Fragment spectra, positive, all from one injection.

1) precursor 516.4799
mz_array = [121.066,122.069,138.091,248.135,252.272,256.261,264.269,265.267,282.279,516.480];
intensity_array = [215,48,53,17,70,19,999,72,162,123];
ion = ["C8H9O+","","C8H12NO+","","","","C18H34N+","","C18H36NO+","C34H62NO2+ precursor"]
What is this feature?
Lipid: Cer 18:1;O2/16:2 (C34H63NO3, [M+H-H2O]+). Retention 11.3 min.

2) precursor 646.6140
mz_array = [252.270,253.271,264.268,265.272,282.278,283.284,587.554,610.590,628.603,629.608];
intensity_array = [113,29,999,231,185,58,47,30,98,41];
ion = ["","","C18H34N+","","","","","","C42H78NO2+ (H2O lost)",""]
Annotation?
ceramide; Cer 18:1;O2/24:2; C42H79NO3; [M+H]+. Retention 13.1 min.

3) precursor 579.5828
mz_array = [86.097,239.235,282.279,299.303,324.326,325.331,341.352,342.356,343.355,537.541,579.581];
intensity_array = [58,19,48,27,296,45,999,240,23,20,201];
ion = ["C5H12N+","","C18H36NO+","","C21H42NO+","","C21H45N2O+","","","","C37H75N2O2+ precursor"]
Annotation?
Likely formula C37H74N2O2 ([M+H]+, ion C37H75N2O2+). Retention 11.9 min.
Chance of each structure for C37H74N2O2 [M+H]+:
CCCCCCCCCCCCCCCC(=O)NCCCCCNC(=O)CCCCCCCCCCCCCCC (in silico): 19%
not listed: 81%

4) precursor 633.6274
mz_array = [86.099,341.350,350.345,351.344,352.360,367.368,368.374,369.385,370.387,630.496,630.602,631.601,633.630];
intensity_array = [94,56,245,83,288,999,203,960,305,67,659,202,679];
ion = ["","","","","","C23H47N2O+","","C23H49N2O+","","","","","C41H81N2O2+ precursor"]
Which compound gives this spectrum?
Likely formula C41H80N2O2 ([M+H]+, ion C41H81N2O2+). Retention 13.0 min.
Chance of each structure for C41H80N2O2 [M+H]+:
CCCCCCCCC=CCCCCCCCC(=O)NCCCCCNC(=O)CCCCCCCCCCCCCCCCC (in silico): 18%
not listed: 82%

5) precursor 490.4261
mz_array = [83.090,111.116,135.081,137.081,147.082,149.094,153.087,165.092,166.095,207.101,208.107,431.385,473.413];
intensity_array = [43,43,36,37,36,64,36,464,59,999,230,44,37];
ion = ["","C8H15+","C9H11O+","","C10H11O+","","","C10H13O2+","","C12H15O3+","","",""]
What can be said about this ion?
C31H52O3, seen as [M+NH4]+. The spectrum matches alpha-TOCHOPHERYL ACETATE, Cc1c(C)c(OC(C)=O)c(C)c2c1OC(C)(CCCC(C)CCCC(C)CCCC(C)C)CC2 (MSI level 2). The spectrum does not place double bonds or branches. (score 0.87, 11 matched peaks). Retention 11.5 min.

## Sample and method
Source given for the study: food metagenome
Acquired on: maXis
Sample: extract: ethanol-water; method: C18 reverse phase, positive ESI, maXis Impact HD; material: food
Dataset: GFOP - Food - Plate1-26;28
